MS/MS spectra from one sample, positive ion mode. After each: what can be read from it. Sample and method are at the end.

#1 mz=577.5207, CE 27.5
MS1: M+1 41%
medium [10–50 %] | 67.0551 [C5H7+]	85.1018 [C6H13+]	97.1017 [C7H13+]
strong [> 50 %] | 57.0707 [C4H9+]	69.0707 [C5H9+]	71.0863 [C5H11+]	81.0706 [C6H9+]	83.0862 [C6H11+]	95.0861 [C7H11+]	109.1016 [C8H13+]
Assignment: The ion is C37H69O4+. Class: Glycerolipids. Confidence 1.00. Observed at 1370 s.

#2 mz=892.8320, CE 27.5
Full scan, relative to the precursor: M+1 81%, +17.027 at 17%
strong [> 50 %] | 71.0863 [C5H11+]	81.0706 [C6H9+]	83.0862 [C6H11+]	95.0861 [C7H11+]	97.1018 [C7H13+]	109.1017 [C8H13+]	565.5201 [C36H69O4+]	593.5513 [C38H73O4+]	605.5513 [C39H73O4+]	619.5671 [C40H75O4+]
Assignment: [M+NH4]+ of TG 53:1, C56H106O6 (rule-based lipid annotation). Observed at 1370 s.

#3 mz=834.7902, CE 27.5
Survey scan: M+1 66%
medium [10–50 %] | 69.0707 [C5H9+]	71.0864 [C5H11+]	81.0706 [C6H9+]	83.0863 [C6H11+]	85.1019 [C6H13+]	95.0862 [C7H11+]	97.1018 [C7H13+]	109.1017 [C8H13+]	240.2690 [C16H34N+]
strong [> 50 %] | 577.5204 [C37H69O4+]
Assignment: C53H104NO5+; most likely C53H100O5 as [M+NH4]+. No structure assigned. Class: Glycerolipids. Confidence 0.97. Observed at 1370 s.

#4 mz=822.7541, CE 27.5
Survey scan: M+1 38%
medium [10–50 %] | 81.0706 [C6H9+]	83.0862 [C6H11+]	109.1017 [C8H13+]
strong [> 50 %] | 57.0708 [C4H9+]	71.0863 [C5H11+]	85.1019 [C6H13+]	95.0862 [C7H11+]	523.4735 [C33H63O4+]	549.4890 [C35H65O4+]	577.5198 [C37H69O4+]
Assignment: [M+NH4]+ of TG 48:1, C51H96O6 (rule-based lipid annotation). Observed at 1370 s.

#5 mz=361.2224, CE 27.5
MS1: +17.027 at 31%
weak [≤ 10 %] | 57.0708 [C4H9+]	96.9618	96.9654	139.0028	147.0290	157.0136 [C6H5O5+]	189.0764	245.1385
medium [10–50 %] | 185.0812 [C9H13O4+ loss of C9H20O3]
strong [> 50 %] | 129.0186 [C5H5O4+]
Assignment: Putatively Tributyl citrate (C18H32O7, [M+H]+): CCCCOC(=O)CC(O)(CC(=O)OCCCC)C(=O)OCCCC Isomers are not excluded. Compound class: Organic acids and derivatives > Carboxylic acids and derivatives. Observed at 1371 s.

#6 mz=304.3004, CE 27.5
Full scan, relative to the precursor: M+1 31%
weak [≤ 10 %] | 58.0660 [C3H8N+]	59.0499	82.0657	96.9637	105.0342	134.8306
medium [10–50 %] | 91.0548 [C7H7+]	182.1180	212.2377 [C14H30N+ loss of C7H8]
strong [> 50 %] | 304.3004 [C21H38N+ (precursor)]
Assignment: Benzododecinium, CCCCCCCCCCCC[N+](C)(C)Cc1ccccc1 or a close isomer (C21H38N, [M]+). Class: Benzene and substituted derivatives. Confidence 0.98. Observed at 1371 s.
Candidates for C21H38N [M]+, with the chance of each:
  Benzododecinium, CCCCCCCCCCCC[N+](C)(C)Cc1ccccc1: 0.98
  something else: 0.02

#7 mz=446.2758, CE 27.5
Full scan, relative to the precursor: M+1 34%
medium [10–50 %] | 171.1017 [C9H15O3+]	183.1020 [C10H15O3+]	283.1907
strong [> 50 %] | 83.0862 [C6H11+]	111.0446 [C6H7O2+]	129.0550 [C6H9O3+]	147.0655 [C6H11O4+]	201.1126 [C10H17O4+]	211.1332 [C12H19O3+]	229.1439 [C12H21O4+]
Assignment: C22H40NO8+; most likely C22H36O8 as [M+NH4]+. No structure assigned. Confidence 0.92. Observed at 1372 s.
Candidates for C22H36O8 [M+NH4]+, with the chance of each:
  O=C1CCCCC(=O)OCCCCOC(=O)CCCCC(=O)OCCCCCCO1 (in silico): 0.09
  CC1(C)COC(=O)CCCCC(=O)OCC(C)(C)COC(=O)CCCCC(=O)OC1: 0.04
  O=C1CCCCCCC(=O)OCCCCOC(=O)CCCCC(=O)OCCCCO1 (in silico): 0.03
  something else: 0.84

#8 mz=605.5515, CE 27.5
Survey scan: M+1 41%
strong [> 50 %] | 57.0707 [C4H9+]	69.0706 [C5H9+]	71.0863 [C5H11+]	81.0705 [C6H9+]	83.0862 [C6H11+]	85.1018 [C6H13+]	95.0861 [C7H11+]	97.1017 [C7H13+]	109.1016 [C8H13+]	605.5511 [C39H73O4+ (precursor)]
Assignment: The ion is C39H73O4+. Class: Glycerolipids. Confidence 1.00. Observed at 1372 s.

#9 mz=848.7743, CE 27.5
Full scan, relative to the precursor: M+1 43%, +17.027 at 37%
medium [10–50 %] | 71.0863 [C5H11+]	83.0862 [C6H11+]	85.1019 [C6H13+]	97.1018 [C7H13+]	109.1017 [C8H13+]	577.5200 [C37H69O4+]
strong [> 50 %] | 81.0706 [C6H9+]	95.0861 [C7H11+]	549.4889 [C35H65O4+]	575.5045 [C37H67O4+]
Assignment: Lipid: TG 50:2 (C53H98O6, [M+NH4]+). Observed at 1372 s.

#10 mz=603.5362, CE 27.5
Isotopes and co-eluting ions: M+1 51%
medium [10–50 %] | 67.0551 [C5H7+]	135.1171	603.5357 [C39H71O4+ (precursor)]
strong [> 50 %] | 69.0707 [C5H9+]	81.0706 [C6H9+]	83.0862 [C6H11+]	95.0861 [C7H11+]	97.1017 [C7H13+]	109.1017 [C8H13+]	121.1016
Assignment: The ion is C39H71O4+. Class: Glycerolipids. Confidence 1.00. Observed at 1373 s.

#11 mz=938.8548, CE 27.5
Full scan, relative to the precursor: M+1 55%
medium [10–50 %] | 81.0706 [C6H9+]	83.0862 [C6H11+]	95.0861 [C7H11+]	97.1018 [C7H13+]	99.0810 [C6H11O+]	99.1174 [C7H15+]	121.1016	591.5723 [C39H75O3+]
strong [> 50 %] | 71.0863 [C5H11+]	85.1019 [C6H13+]
Assignment: The ion is C61H112NO5+. Another ion of the same compound would help confirm this. Confidence 0.93. Observed at 1373 s.

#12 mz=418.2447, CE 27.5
weak [≤ 10 %] | 101.0603 [C5H9O2+]	171.1018 [C9H15O3+]	255.1591	401.2178 [C20H33O8+ loss of NH3]
medium [10–50 %] | 96.9637	111.0446 [C6H7O2+]	129.0550 [C6H9O3+]	147.0654 [C6H11O4+]	183.1020 [C10H15O3+]
strong [> 50 %] | 201.1125 [C10H17O4+]
Assignment: The ion is C20H36NO8+. Confidence 1.00. Observed at 1373 s.

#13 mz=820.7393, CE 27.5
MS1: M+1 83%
medium [10–50 %] | 67.0551 [C5H7+]	97.1018 [C7H13+]
strong [> 50 %] | 81.0706 [C6H9+]	83.0862 [C6H11+]	95.0861 [C7H11+]	109.1017 [C8H13+]	521.4574 [C33H61O4+]	547.4733 [C35H63O4+]	549.4886 [C35H65O4+]	575.5045 [C37H67O4+]
Assignment: Lipid: TG 48:2 (C51H94O6, [M+NH4]+). Only the total of carbons and double bonds is known. Observed at 1373 s.

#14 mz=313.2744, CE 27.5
medium [10–50 %] | 81.0706 [C6H9+]	83.0862 [C6H11+]	85.1019 [C6H13+]	95.0861 [C7H11+]	109.1017 [C8H13+]	149.0235
strong [> 50 %] | 57.0708 [C4H9+]	71.0863 [C5H11+]	91.0549 [C7H7+]	313.2742 [C19H37O3+ (precursor)]
Assignment: The ion is C19H37O3+. Confidence 1.00. Observed at 1374 s.

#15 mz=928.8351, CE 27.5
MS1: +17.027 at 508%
medium [10–50 %] | 85.1019 [C6H13+]
strong [> 50 %] | 67.0551 [C5H7+]	71.0863 [C5H11+]	81.0706 [C6H9+]	83.0863 [C6H11+]	95.0862 [C7H11+]	109.1017 [C8H13+]	203.1799 [C15H23+]	341.3059 [C21H41O3+]	607.5674 [C39H75O4+]
Assignment: The ion is C59H110NO6+. Class: Glycerolipids. Confidence 1.00. Observed at 1374 s.

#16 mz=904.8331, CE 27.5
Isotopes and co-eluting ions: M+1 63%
medium [10–50 %] | 67.0551 [C5H7+]	69.0707 [C5H9+]	71.0863 [C5H11+]	81.0706 [C6H9+]	83.0862 [C6H11+]	97.1018 [C7H13+]	109.1017 [C8H13+]
strong [> 50 %] | 95.0861 [C7H11+]	603.5359 [C39H71O4+]	605.5516 [C39H73O4+]
Assignment: triacylglycerol; TG 54:2; C57H106O6; [M+NH4]+. Only the total of carbons and double bonds is known. Observed at 1375 s.

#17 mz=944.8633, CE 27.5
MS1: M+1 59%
medium [10–50 %] | 69.0707 [C5H9+]	81.0706 [C6H9+]	83.0862 [C6H11+]	97.1018 [C7H13+]	109.1017 [C8H13+]	603.5358 [C39H71O4+]	617.5515 [C40H73O4+]	631.5671 [C41H75O4+]
strong [> 50 %] | 95.0861 [C7H11+]	645.5829 [C42H77O4+]
Assignment: Lipid: TG 57:3 (C60H110O6, [M+NH4]+). Sum composition; the individual chains are not resolved. Observed at 1375 s.

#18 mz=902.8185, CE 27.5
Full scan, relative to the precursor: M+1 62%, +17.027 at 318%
medium [10–50 %] | 69.0707 [C5H9+]	81.0706 [C6H9+]	83.0863 [C6H11+]	95.0862 [C7H11+]	97.1018 [C7H13+]	109.1017 [C8H13+]	121.1016	135.1171	265.2531 [C18H33O+]
strong [> 50 %] | 603.5359 [C39H71O4+]
Assignment: Level 3: TG 54:3 | C57H104O6 | [M+NH4]+. Only the total of carbons and double bonds is known. Observed at 1375 s.

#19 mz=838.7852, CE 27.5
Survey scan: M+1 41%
medium [10–50 %] | 81.0706 [C6H9+]	83.0863 [C6H11+]	85.1019 [C6H13+]	97.1018 [C7H13+]	109.1017 [C8H13+]	537.4890 [C34H65O4+]	551.5047 [C35H67O4+]
strong [> 50 %] | 71.0864 [C5H11+]	95.0862 [C7H11+]	565.5202 [C36H69O4+]
Assignment: [M+NH4]+ of TG 49:0, C52H100O6 (rule-based lipid annotation). Only the total of carbons and double bonds is known. Observed at 1376 s.

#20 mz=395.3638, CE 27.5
weak [≤ 10 %] | 89.0604	96.9621	96.9653	133.0862	163.1483	180.1753	377.3277
medium [10–50 %] | 197.2016 [C12H25N2+ loss of C12H22O2]
strong [> 50 %] | 377.3532 [C24H45N2O+ loss of H2O]	395.3641 [C24H47N2O2+ (precursor)]
Assignment: Tentative composition C24H47N2O2+. Confidence 0.78. Observed at 1377 s.

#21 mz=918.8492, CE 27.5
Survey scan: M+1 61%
medium [10–50 %] | 69.0706 [C5H9+]	81.0706 [C6H9+]	97.1017 [C7H13+]	109.1017 [C8H13+]	121.1016	591.5357 [C38H71O4+]	605.5507
strong [> 50 %] | 83.0862 [C6H11+]	95.0861 [C7H11+]	619.5668 [C40H75O4+]
Assignment: Level 3: TG 55:2 | C58H108O6 | [M+NH4]+. Sum composition; the individual chains are not resolved. Observed at 1377 s.

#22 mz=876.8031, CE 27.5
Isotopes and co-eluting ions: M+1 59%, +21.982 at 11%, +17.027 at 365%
medium [10–50 %] | 69.0707 [C5H9+]	71.0864 [C5H11+]	81.0706 [C6H9+]	83.0863 [C6H11+]	95.0862 [C7H11+]	97.1018 [C7H13+]	109.1017 [C8H13+]	265.2531 [C18H33O+]
strong [> 50 %] | 577.5206 [C37H69O4+]	603.5359 [C39H71O4+]
Assignment: Lipid: TG 52:2 (C55H102O6, [M+NH4]+). Only the total of carbons and double bonds is known. Observed at 1378 s.

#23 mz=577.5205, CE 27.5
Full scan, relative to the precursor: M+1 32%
medium [10–50 %] | 85.1018 [C6H13+]	97.1017 [C7H13+]	577.5201 [C37H69O4+ (precursor)]
strong [> 50 %] | 57.0707 [C4H9+]	69.0707 [C5H9+]	71.0863 [C5H11+]	81.0706 [C6H9+]	83.0862 [C6H11+]	95.0861 [C7H11+]	109.1016 [C8H13+]
Assignment: The ion is C37H69O4+. Class: Glycerolipids. Confidence 1.00. Observed at 1380 s.

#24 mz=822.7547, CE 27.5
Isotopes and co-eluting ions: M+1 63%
medium [10–50 %] | 57.0708 [C4H9+]	81.0706 [C6H9+]	83.0862 [C6H11+]	85.1019 [C6H13+]	109.1017 [C8H13+]
strong [> 50 %] | 71.0863 [C5H11+]	95.0861 [C7H11+]	523.4733 [C33H63O4+]	549.4888 [C35H65O4+]	577.5199 [C37H69O4+]
Assignment: [M+NH4]+ of TG 48:1, C51H96O6 (rule-based lipid annotation). Observed at 1381 s.

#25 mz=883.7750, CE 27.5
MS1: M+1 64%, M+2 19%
weak [≤ 10 %] | 71.0859 [C5H11+]	83.0862 [C6H11+]	95.0861 [C7H11+]
medium [10–50 %] | 577.5201	579.5356	599.5020 [C37H68NaO4+]	601.5176 [C37H70NaO4+]	605.5513	627.5332 [C39H72NaO4+]
strong [> 50 %] | 883.7740 [C55H104NaO6+ (precursor)]
Assignment: C55H104NaO6+; most likely C55H104O6 as [M+Na]+. No structure assigned. Class: Glycerolipids. Confidence 0.96. Observed at 1383 s.

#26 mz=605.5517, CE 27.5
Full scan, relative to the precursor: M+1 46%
medium [10–50 %] | 85.1018 [C6H13+]	605.5510 [C39H73O4+ (precursor)]
strong [> 50 %] | 57.0707 [C4H9+]	69.0707 [C5H9+]	71.0863 [C5H11+]	81.0706 [C6H9+]	83.0862 [C6H11+]	95.0861 [C7H11+]	97.1017 [C7H13+]	109.1016 [C8H13+]
Assignment: The ion is C39H73O4+. Class: Glycerolipids. Confidence 1.00. Observed at 1383 s.

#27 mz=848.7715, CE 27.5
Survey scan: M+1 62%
medium [10–50 %] | 69.0707 [C5H9+]	71.0863 [C5H11+]	97.1018 [C7H13+]
strong [> 50 %] | 81.0706 [C6H9+]	83.0862 [C6H11+]	95.0861 [C7H11+]	109.1017 [C8H13+]	549.4889 [C35H65O4+]	575.5045 [C37H67O4+]	577.5201 [C37H69O4+]
Assignment: [M+NH4]+ of TG 50:2, C53H98O6 (rule-based lipid annotation). Only the total of carbons and double bonds is known. Observed at 1383 s.

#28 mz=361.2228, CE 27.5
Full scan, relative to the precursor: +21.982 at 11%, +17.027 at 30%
weak [≤ 10 %] | 57.0707 [C4H9+]	96.9648	139.0029	147.0291	157.0135 [C6H5O5+]	189.0760	217.0709	245.1388
medium [10–50 %] | 185.0812 [C9H13O4+ loss of C9H20O3]
strong [> 50 %] | 129.0186 [C5H5O4+]
Assignment: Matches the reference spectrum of Tributyl citrate. Formula C18H32O7, ion [M+H]+, structure CCCCOC(=O)CC(O)(CC(=O)OCCCC)C(=O)OCCCC. Compound class: Carboxylic acids and derivatives. Observed at 1383 s.

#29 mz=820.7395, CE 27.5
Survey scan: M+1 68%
medium [10–50 %] | 97.1018 [C7H13+]	575.5048 [C37H67O4+]
strong [> 50 %] | 71.0863 [C5H11+]	81.0706 [C6H9+]	83.0862 [C6H11+]	95.0862 [C7H11+]	109.1017 [C8H13+]	521.4578 [C33H61O4+]	547.4736 [C35H63O4+]	549.4890 [C35H65O4+]
Assignment: Lipid: TG 48:2 (C51H94O6, [M+NH4]+). Observed at 1384 s.

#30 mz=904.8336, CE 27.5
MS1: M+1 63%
medium [10–50 %] | 67.0551 [C5H7+]	71.0863 [C5H11+]	81.0706 [C6H9+]	83.0862 [C6H11+]	97.1018 [C7H13+]	109.1017 [C8H13+]	607.5673 [C39H75O4+]
strong [> 50 %] | 95.0862 [C7H11+]	603.5361 [C39H71O4+]	605.5516 [C39H73O4+]
Assignment: triacylglycerol; TG 54:2; C57H106O6; [M+NH4]+. Sum composition; the individual chains are not resolved. Observed at 1385 s.

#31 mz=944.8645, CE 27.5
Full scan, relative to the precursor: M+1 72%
medium [10–50 %] | 67.0550 [C5H7+]	69.0707 [C5H9+]	121.1016	135.1171
strong [> 50 %] | 81.0706 [C6H9+]	83.0862 [C6H11+]	95.0861 [C7H11+]	97.1017 [C7H13+]	109.1017 [C8H13+]	645.5828 [C42H77O4+]
Assignment: Lipid: TG 57:3 (C60H110O6, [M+NH4]+). Observed at 1386 s.

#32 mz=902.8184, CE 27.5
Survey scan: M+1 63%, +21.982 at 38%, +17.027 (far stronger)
medium [10–50 %] | 69.0707 [C5H9+]	81.0706 [C6H9+]	83.0862 [C6H11+]	95.0861 [C7H11+]	97.1018 [C7H13+]	109.1017 [C8H13+]	121.1016	135.1172	265.2531 [C18H33O+]
strong [> 50 %] | 603.5361 [C39H71O4+]
Assignment: Lipid: TG 54:3 (C57H104O6, [M+NH4]+). Only the total of carbons and double bonds is known. Observed at 1386 s.

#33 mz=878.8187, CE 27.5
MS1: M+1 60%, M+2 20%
medium [10–50 %] | 71.0863 [C5H11+]	81.0706 [C6H9+]	83.0863 [C6H11+]	85.1019 [C6H13+]	97.1018 [C7H13+]	109.1018 [C8H13+]
strong [> 50 %] | 95.0862 [C7H11+]	577.5206 [C37H69O4+]	579.5362 [C37H71O4+]	605.5518 [C39H73O4+]
Assignment: [M+NH4]+ of TG 52:1, C55H104O6 (rule-based lipid annotation). Observed at 1388 s.

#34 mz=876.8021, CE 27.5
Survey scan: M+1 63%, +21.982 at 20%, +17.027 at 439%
medium [10–50 %] | 69.0707 [C5H9+]	71.0863 [C5H11+]	81.0706 [C6H9+]	83.0862 [C6H11+]	95.0861 [C7H11+]	97.1018 [C7H13+]	109.1017 [C8H13+]	265.2530 [C18H33O+]
strong [> 50 %] | 577.5203 [C37H69O4+]	603.5356 [C39H71O4+]
Assignment: [M+NH4]+ of TG 52:2, C55H102O6 (rule-based lipid annotation). Only the total of carbons and double bonds is known. Observed at 1388 s.

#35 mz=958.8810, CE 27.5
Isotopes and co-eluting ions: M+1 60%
medium [10–50 %] | 69.0707 [C5H9+]	81.0706 [C6H9+]	83.0862 [C6H11+]	97.1018 [C7H13+]	109.1017 [C8H13+]	121.1016	603.5359 [C39H71O4+]
strong [> 50 %] | 95.0861 [C7H11+]	631.5673 [C41H75O4+]	659.5987 [C43H79O4+]
Assignment: Lipid: TG 58:3 (C61H112O6, [M+NH4]+). Sum composition; the individual chains are not resolved. Observed at 1389 s.

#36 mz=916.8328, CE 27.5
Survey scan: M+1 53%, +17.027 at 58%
medium [10–50 %] | 69.0707 [C5H9+]	80.9486	81.0706 [C6H9+]	83.0862 [C6H11+]	95.0862 [C7H11+]	97.1018 [C7H13+]	109.1017 [C8H13+]	265.2531 [C18H33O+]	603.5359 [C39H71O4+]
strong [> 50 %] | 617.5518 [C40H73O4+]
Assignment: [M+NH4]+ of TG 55:3, C58H106O6 (rule-based lipid annotation). Only the total of carbons and double bonds is known. Observed at 1389 s.

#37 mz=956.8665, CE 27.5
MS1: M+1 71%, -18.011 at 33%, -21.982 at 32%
medium [10–50 %] | 67.0551 [C5H7+]	71.0863 [C5H11+]	83.0863 [C6H11+]	97.1018 [C7H13+]	121.1016	135.1172	657.5829 [C43H77O4+]
strong [> 50 %] | 81.0706 [C6H9+]	95.0862 [C7H11+]	109.1018 [C8H13+]
Assignment: Level 3: TG 58:4 | C61H110O6 | [M+NH4]+. Sum composition; the individual chains are not resolved. Observed at 1389 s.

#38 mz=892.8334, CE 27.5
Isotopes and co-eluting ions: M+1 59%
medium [10–50 %] | 71.0863 [C5H11+]	85.1019 [C6H13+]
strong [> 50 %] | 81.0706 [C6H9+]	83.0862 [C6H11+]	95.0861 [C7H11+]	97.1018 [C7H13+]	109.1017 [C8H13+]	591.5357 [C38H71O4+]	593.5514 [C38H73O4+]	605.5515 [C39H73O4+]
Assignment: Lipid: TG 53:1 (C56H106O6, [M+NH4]+). Only the total of carbons and double bonds is known. Observed at 1391 s.

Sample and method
Organism or sample type: Homo sapiens
Acquired on: Thermo Q Exactive Orbitrap
Clinical group: healthy
Material: adipose tissue
Extract: hexane phase (neutral lipids)
Sample: extraction phase: HEX; sample source: Abdominal WAT; chromatography: Reversed phase; Thermo Accucore C18 (150 x 2.1mm,2.6um)
Title: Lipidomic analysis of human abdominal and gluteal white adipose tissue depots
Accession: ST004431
